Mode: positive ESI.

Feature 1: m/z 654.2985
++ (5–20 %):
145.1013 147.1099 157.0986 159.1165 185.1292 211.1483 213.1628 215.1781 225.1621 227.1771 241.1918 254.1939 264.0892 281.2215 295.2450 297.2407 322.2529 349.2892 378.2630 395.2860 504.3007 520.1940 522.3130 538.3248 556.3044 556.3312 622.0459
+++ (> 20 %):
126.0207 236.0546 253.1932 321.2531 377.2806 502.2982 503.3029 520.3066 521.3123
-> The ion is C29H52NO11S2+. Likely class: Steroids and steroid derivatives. Retention time: 239 s.
Peak formulas, by exact mass: m/z 556.3312 C29H50NO7S+ loss of H2O4S; m/z 377.2806 C27H37O+; m/z 297.2407 C18H33O3+; m/z 295.2450 C19H35S+; m/z 253.1932 C19H25+; m/z 227.1771 C17H23+; m/z 225.1621 C17H21+; m/z 215.1781 C16H23+; m/z 213.1628 C16H21+; m/z 211.1483 C16H19+; m/z 159.1165 C12H15+; m/z 145.1013 C11H13+; m/z 126.0207 C2H8NO3S+

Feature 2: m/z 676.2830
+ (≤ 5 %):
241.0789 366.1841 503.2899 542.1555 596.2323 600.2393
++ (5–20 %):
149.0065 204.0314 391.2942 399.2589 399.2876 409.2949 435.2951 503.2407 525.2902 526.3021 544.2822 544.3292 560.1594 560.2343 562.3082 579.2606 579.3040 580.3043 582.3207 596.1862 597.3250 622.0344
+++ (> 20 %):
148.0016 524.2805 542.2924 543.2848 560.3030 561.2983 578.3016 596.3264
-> The ion is C29H51NNaO11S2+. Likely class: Steroids and steroid derivatives. This ion alone may not settle the call. Retention time: 241 s.
Peak formulas, by exact mass: m/z 597.3250 C29H50NaO11+ loss of HNS2; m/z 596.3264 C29H51NNaO8S+ loss of SO3; m/z 582.3207 C28H49NNaO10+ loss of CH2OS2; m/z 560.1594 C22H35NNaO10S2+

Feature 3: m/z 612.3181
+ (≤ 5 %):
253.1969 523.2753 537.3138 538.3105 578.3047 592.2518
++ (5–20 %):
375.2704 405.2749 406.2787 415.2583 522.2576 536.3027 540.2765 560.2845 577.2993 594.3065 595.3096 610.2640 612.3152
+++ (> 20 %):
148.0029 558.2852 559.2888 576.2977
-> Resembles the [M+Na]+ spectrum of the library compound (CC(CCC(O)C(C)C(=O)NCCS(=O)(=O)O)C1CCC2C3C(O)CC4CC(O)CCC4(C)C3CC(O)C12C, m/z 596.3228); the precursor differs by +O. 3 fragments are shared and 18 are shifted. That gives C29H51NO9S ([M+Na]+). The link is tentative. Retention time: 255 s.
Peak formulas, by exact mass: m/z 612.3152 C29H51NNaO9S+ (precursor); m/z 594.3065 C29H49NNaO8S+ loss of H2O

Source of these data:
Source given for the study: animalia
Instrument: maXis
Preparation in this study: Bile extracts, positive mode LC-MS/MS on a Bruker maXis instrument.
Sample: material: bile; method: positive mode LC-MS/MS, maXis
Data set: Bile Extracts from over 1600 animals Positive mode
Keywords: Bile Acids, Animals, Bile Salts
